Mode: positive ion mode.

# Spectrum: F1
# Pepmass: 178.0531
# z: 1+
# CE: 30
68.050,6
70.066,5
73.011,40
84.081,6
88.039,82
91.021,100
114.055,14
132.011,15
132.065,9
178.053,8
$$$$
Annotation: Ion C6H12NO3S+, likely [M+H]+ of C6H11NO3S; structure open. Likely class: Carboxylic acids and derivatives. (p = 0.94). Elutes at 50 s.
Structure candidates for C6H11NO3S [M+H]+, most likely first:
  S-(1-Propenyl)-cysteine sulfoxide, CC=C[S+]([O-])CC(N)C(=O)O (47%)
  5-methyl-1-oxo-1,4-thiazinane-2-carboxylic acid, CC1C[S+]([O-])C(C(=O)O)CN1 (11%)
  5-methyl-1-oxido-1,4-thiazinan-1-ium-3-carboxylic acid, CC1C[S+]([O-])CC(C(=O)O)N1 (6%)
  something else (36%)
Fragment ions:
  68.050: C4H6N+
  70.066: C4H8N+
  73.011: C3H5S+
  84.081: C5H10N+ loss of CH2O3S
  88.039: C3H6NO2+ loss of C3H6OS
  91.021: C3H7OS+ loss of C3H5NO2
  114.055: C5H8NO2+ loss of CH4OS
  132.011: C4H6NO2S+ loss of C2H6O
  132.065: C5H10NO3+ loss of CH2S
  178.053: C6H12NO3S+ precursor

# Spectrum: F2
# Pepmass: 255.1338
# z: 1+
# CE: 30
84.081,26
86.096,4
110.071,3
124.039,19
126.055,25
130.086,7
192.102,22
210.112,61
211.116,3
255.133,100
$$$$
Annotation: Ion C12H19N2O4+, likely [M+H]+ of C12H18N2O4; structure open. (p = 0.96). Elutes at 51 s.
Structure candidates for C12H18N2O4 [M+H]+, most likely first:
  Pyridosine, Cc1cc(=O)c(O)cn1CCCCC(N)C(=O)O (30%)
  Cc1c(O)c(=O)ccn1CCCCC(N)C(=O)O (12%)
  Furosine, NC(CCCCNCC(=O)c1ccco1)C(=O)O (3%)
  something else (55%)
Fragment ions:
  84.081: C5H10N+
  86.096: C5H12N+
  124.039: C6H6NO2+
  126.055: C6H8NO2+
  130.086: C6H12NO2+
  192.102: C11H14NO2+ loss of CH5NO2
  210.112: C11H16NO3+ loss of CH3NO
  255.133: C12H19N2O4+ precursor

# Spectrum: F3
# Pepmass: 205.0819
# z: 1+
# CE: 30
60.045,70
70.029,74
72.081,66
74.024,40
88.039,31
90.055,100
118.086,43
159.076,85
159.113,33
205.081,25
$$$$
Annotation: Ion C7H13N2O5+, likely [M+H]+ of C7H12N2O5; structure open. (p = 0.97). Elutes at 51 s.
Fragment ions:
  60.045: C2H6NO+
  70.029: C3H4NO+
  72.081: C4H10N+
  74.024: C2H4NO2+
  88.039: C3H6NO2+
  90.055: C3H8NO2+
  118.086: C5H12NO2+ loss of C2HNO3
  159.076: C6H11N2O3+ loss of CH2O2
  205.081: C7H13N2O5+ precursor

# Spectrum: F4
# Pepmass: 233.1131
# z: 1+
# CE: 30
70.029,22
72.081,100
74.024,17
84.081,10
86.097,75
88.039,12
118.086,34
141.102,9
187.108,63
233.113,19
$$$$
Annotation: [M+H]+ of C9H16N2O5. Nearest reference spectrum Aspartyl-Valine, CC(C)C(NC(=O)C(N)CC(=O)O)C(=O)O; the fit is partial, so an isomer is as likely. The spectrum does not separate it from gamma-Glutamyl-2-aminobutyric acid (CCC(NC(=O)CCC(N)C(=O)O)C(=O)O). Belongs to Organic acids and derivatives / Carboxylic acids and derivatives. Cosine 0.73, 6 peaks. Elutes at 53 s.
Fragment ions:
  70.029: C3H4NO+
  72.081: C4H10N+
  74.024: C2H4NO2+
  118.086: C5H12NO2+
  141.102: C7H13N2O+ loss of C2H4O4
  187.108: C8H15N2O3+ loss of CH2O2
  233.113: C9H17N2O5+ precursor

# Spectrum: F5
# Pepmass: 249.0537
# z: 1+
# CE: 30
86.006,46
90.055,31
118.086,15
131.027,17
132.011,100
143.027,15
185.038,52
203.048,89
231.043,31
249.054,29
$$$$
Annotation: Ion C8H13N2O5S+, likely [M+H]+ of C8H12N2O5S; structure open. (p = 0.99). Elutes at 54 s.
Fragment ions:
  86.006: C3H4NS+
  90.055: C3H8NO2+
  118.086: C5H12NO2+
  131.027: C4H7N2OS+
  132.011: C4H6NO2S+
  143.027: C5H7N2OS+
  185.038: C7H9N2O2S+ loss of CH2O2 + H2O
  203.048: C7H11N2O3S+ loss of CH2O2
  231.043: C8H11N2O4S+ loss of H2O
  249.054: C8H13N2O5S+ precursor

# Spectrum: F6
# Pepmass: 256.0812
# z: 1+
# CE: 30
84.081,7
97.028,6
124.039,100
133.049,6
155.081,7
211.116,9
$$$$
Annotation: The ion is C11H14NO6+. (p = 0.99). Elutes at 54 s.
Structure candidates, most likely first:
  ribosylnicotinic acid, O=C([O-])c1ccc[n+](C2OC(CO)C(O)C2O)c1 as [M]+ (30%)
  O=C([O-])c1ccc[n+](C2OCC(O)C(O)C2O)c1 as [M+H]+ (4%)
  something else (66%)
Fragment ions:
  84.081: C5H10N+
  97.028: C5H5O2+
  124.039: C6H6NO2+
  133.049: C5H9O4+

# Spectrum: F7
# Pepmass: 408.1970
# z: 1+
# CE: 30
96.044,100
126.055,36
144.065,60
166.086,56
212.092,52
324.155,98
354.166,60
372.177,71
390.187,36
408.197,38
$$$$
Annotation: Ion C16H30N3O9+, likely [M+H]+ of C16H29N3O9; structure open. (p = 0.98). Elutes at 55 s.
Fragment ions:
  96.044: C5H6NO+
  126.055: C6H8NO2+
  144.065: C6H10NO3+
  166.086: C9H12NO2+
  212.092: C10H14NO4+
  324.155: C15H22N3O5+ loss of CH8O4
  354.166: C16H24N3O6+ loss of 3 H2O
  372.177: C16H26N3O7+ loss of 2 H2O
  390.187: C16H28N3O8+ loss of H2O
  408.197: C16H30N3O9+ precursor

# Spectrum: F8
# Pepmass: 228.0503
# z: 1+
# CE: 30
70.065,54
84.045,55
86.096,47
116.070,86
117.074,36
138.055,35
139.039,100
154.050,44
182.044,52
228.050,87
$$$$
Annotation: Tentative composition C9H10NO6+. (p = 0.76). Elutes at 60 s.
Fragment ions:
  84.045: C4H6NO+
  138.055: C7H8NO2+ loss of C2H2O4
  139.039: C7H7O3+ loss of C2H3NO3
  154.050: C7H8NO3+ loss of C2H2O3
  182.044: C8H8NO4+ loss of CH2O2
  228.050: C9H10NO6+ precursor

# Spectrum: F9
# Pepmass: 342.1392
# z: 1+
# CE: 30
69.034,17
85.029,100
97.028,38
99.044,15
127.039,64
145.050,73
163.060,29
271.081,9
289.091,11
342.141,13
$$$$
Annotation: Ion C12H24NO10+, likely [M+NH4]+ of C12H20O10; structure open. (p = 0.98). Elutes at 71 s.
Structure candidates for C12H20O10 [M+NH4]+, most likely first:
  bis-fructose 2',1:2,1'-dianhydride, OCC1OC2(COC3(CO2)OC(CO)C(O)C3O)C(O)C1O (11%)
  OCC1OC(O)C(O)C(O)C1OC1OC2COC(C2O)C1O (10%)
  OCC1OC2OCC3(OCC(O)C(O)C3O)OC2C(O)C1O (10%)
  OCC1OC2OC3C(OC(CO)C(O)C3O)OC2C(O)C1O (10%)
  OCC1OC2OCC3(OC(CO)C(O)C3O)OC2C(O)C1O (9%)
  something else (50%)
Fragment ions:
  69.034: C4H5O+
  85.029: C4H5O2+
  97.028: C5H5O2+
  99.044: C5H7O2+
  127.039: C6H7O3+
  145.050: C6H9O4+
  163.060: C6H11O5+
  271.081: C12H15O7+ loss of H9NO3
  289.091: C12H17O8+ loss of 2 H2O + NH3
  342.141: C12H24NO10+ precursor

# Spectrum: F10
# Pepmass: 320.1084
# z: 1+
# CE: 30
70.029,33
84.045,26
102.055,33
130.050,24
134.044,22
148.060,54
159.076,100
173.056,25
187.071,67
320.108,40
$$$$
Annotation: Ion C11H18N3O8+, likely [M+H]+ of C11H17N3O8; structure open. (p = 0.96). Elutes at 73 s.
Fragment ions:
  70.029: C3H4NO+
  84.045: C4H6NO+
  102.055: C4H8NO2+
  130.050: C5H8NO3+
  134.044: C4H8NO4+
  148.060: C5H10NO4+
  159.076: C6H11N2O3+
  173.056: C6H9N2O4+
  187.071: C7H11N2O4+
  320.108: C11H18N3O8+ precursor

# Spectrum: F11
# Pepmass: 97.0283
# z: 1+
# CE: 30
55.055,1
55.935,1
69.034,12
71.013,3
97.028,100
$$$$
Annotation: The ion is C5H5O2+. (p = 1.00). Elutes at 76 s.
Structure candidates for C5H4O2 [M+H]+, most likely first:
  Furfural, O=Cc1ccco1 (15%)
  2-methyl-3-oxocyclopropene-1-carbaldehyde, Cc1c(C=O)c1=O (4%)
  something else (81%)
Fragment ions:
  69.034: C4H5O+ loss of CO
  71.013: C3H3O2+ loss of C2H2
  97.028: C5H5O2+ precursor

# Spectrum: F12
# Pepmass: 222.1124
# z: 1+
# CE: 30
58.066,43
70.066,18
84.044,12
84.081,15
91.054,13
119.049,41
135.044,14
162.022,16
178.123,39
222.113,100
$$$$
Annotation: The ion is C12H16NO3+. (p = 0.92). Elutes at 76 s.
Structure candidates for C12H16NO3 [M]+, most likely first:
  C[N+](C)(C)CC(=O)c1ccc(C(=O)O)cc1 (in silico) (10%)
  C[N+](C)(C)C(C(=O)O)C(=O)c1ccccc1 (in silico) (10%)
  something else (80%)
Fragment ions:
  58.066: C3H8N+
  70.066: C4H8N+
  84.044: C4H6NO+
  84.081: C5H10N+
  91.054: C7H7+
  119.049: C8H7O+
  135.044: C8H7O2+ loss of C4H9NO
  178.123: C11H16NO+ loss of CO2
  222.113: C12H16NO3+ precursor

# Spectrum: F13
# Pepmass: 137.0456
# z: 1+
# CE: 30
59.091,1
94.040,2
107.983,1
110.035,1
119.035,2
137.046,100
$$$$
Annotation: Ion C5H5N4O+, likely [M+H]+ of C5H4N4O; structure open. (p = 0.93). Elutes at 77 s.
Structure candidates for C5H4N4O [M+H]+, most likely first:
  Hypoxanthine, Oc1ncnc2nc[nH]c12 (34%)
  Allopurinol, Oc1ncnc2n[nH]cc12 (17%)
  7-hydroxypurine, On1cnc2ncncc21 (6%)
  something else (43%)
Fragment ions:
  94.040: C4H4N3+ loss of HNCO
  110.035: C4H4N3O+ loss of HCN
  119.035: C5H3N4+ loss of H2O
  137.046: C5H5N4O+ precursor

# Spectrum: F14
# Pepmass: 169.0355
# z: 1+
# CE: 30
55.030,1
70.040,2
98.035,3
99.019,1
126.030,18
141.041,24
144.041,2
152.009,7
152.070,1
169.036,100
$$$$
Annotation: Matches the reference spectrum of Uric acid. Formula C5H4N4O3, ion [M+H]+, structure [nH]1c(=O)[nH]c2[nH]c(=O)[nH]c(=O)c12. Belongs to Organoheterocyclic compounds / Imidazopyrimidines. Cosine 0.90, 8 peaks. Elutes at 77 s.
Fragment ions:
  98.035: C3H4N3O+ loss of C2HNO2
  99.019: C3H3N2O2+ loss of C2H2N2O
  126.030: C4H4N3O2+ loss of HNCO
  141.041: C4H5N4O2+ loss of CO
  169.036: C5H5N4O3+ precursor

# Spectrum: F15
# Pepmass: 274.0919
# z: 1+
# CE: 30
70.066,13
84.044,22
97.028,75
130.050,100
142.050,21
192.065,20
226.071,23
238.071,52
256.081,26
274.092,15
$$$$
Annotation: The ion is C11H16NO7+. Likely class: Carboxylic acids and derivatives. (p = 0.99). Elutes at 78 s.
Structure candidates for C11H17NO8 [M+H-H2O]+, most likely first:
  N-Fructosyl pyroglutamate, O=C(O)C1CCC(=O)N1CC1(O)OC(CO)C(O)C1O (12%)
  O=C(O)C1CCC(=O)N1CC1(O)OCC(O)C(O)C1O (7%)
  O=C(CN1C(=O)CCC1C(=O)O)C(O)C(O)C(O)CO (4%)
  something else (77%)
Fragment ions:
  70.066: C4H8N+
  84.044: C4H6NO+
  97.028: C5H5O2+
  130.050: C5H8NO3+
  142.050: C6H8NO3+
  192.065: C10H10NO3+ loss of CH6O4
  226.071: C10H12NO5+ loss of CH4O2
  238.071: C11H12NO5+ loss of 2 H2O
  256.081: C11H14NO6+ loss of H2O
  274.092: C11H16NO7+ precursor

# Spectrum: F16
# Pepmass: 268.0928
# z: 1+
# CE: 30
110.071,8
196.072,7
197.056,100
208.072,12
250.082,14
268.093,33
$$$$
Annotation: Tentative composition C11H14N3O5+. (p = 0.72). Elutes at 78 s.
Fragment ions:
  110.071: C5H8N3+
  196.072: C8H10N3O3+ loss of C3H4O2
  197.056: C8H9N2O4+ loss of C3H5NO
  208.072: C9H10N3O3+ loss of C2H4O2
  250.082: C11H12N3O4+ loss of H2O
  268.093: C11H14N3O5+ precursor

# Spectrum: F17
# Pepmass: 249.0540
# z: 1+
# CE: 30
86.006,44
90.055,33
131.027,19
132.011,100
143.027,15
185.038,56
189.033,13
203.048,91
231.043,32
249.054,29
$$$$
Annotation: Ion C8H13N2O5S+, likely [M+H]+ of C8H12N2O5S; structure open. Likely class: Carboxylic acids and derivatives. (p = 0.99). Elutes at 78 s.
Fragment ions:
  86.006: C3H4NS+
  90.055: C3H8NO2+
  131.027: C4H7N2OS+
  132.011: C4H6NO2S+
  143.027: C5H7N2OS+
  185.038: C7H9N2O2S+ loss of CH2O2 + H2O
  189.033: C6H9N2O3S+ loss of C2H4O2
  203.048: C7H11N2O3S+ loss of CH2O2
  231.043: C8H11N2O4S+ loss of H2O
  249.054: C8H13N2O5S+ precursor

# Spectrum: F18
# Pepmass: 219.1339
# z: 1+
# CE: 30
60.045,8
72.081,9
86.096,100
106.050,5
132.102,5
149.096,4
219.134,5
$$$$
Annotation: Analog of Leu-Glu (CC(C)CC(N)C(=O)NC(CCC(=O)O)C(=O)O); mass difference -42.0106, -C2H2O. Likely C9H18N2O4, observed as [M+H]+. Treat the relationship as a lead only. Elutes at 79 s.
Fragment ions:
  60.045: C2H6NO+
  72.081: C4H10N+
  86.096: C5H12N+
  106.050: C3H8NO3+
  219.134: C9H19N2O4+ precursor

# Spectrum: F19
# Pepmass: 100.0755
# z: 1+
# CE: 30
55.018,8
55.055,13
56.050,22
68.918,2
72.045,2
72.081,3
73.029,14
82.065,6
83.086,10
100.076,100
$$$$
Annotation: The ion is C5H10NO+. (p = 1.00). Elutes at 81 s.
Structure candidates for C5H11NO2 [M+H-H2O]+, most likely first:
  5-aminopentanoate, NCCCCC(=O)O (12%)
  something else (88%)
Fragment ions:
  55.018: C3H3O+ loss of C2H7N
  55.055: C4H7+ loss of CH3NO
  56.050: C3H6N+ loss of C2H4O
  72.045: C3H6NO+ loss of C2H4
  72.081: C4H10N+ loss of CO
  82.065: C5H8N+ loss of H2O
  100.076: C5H10NO+ precursor

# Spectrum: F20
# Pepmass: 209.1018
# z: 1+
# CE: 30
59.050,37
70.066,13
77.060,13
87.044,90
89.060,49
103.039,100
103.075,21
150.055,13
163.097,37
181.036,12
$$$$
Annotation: Formula C8H16O6 ([M+H]+), rings plus double bonds: 1. No structure assigned. Elutes at 93 s.
Fragment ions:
  59.050: C3H7O+
  77.060: C3H9O2+
  87.044: C4H7O2+
  89.060: C4H9O2+
  103.039: C4H7O3+
  103.075: C5H11O2+
  163.097: C7H15O4+ loss of CH2O2

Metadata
MS platform: Thermo Scientific Q Exactive Plus
